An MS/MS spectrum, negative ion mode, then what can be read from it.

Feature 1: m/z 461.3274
59.0135 22 C2H3O2-
357.3162 1 C25H41O-
399.3262 2 C27H43O2- (CH2O3 lost)
417.3378 18 C27H45O3- (CO2 lost)
443.3196 1
461.3282 100 precursor
Assignment: Likely formula C28H46O5 ([M-H]-, ion C28H45O5-).
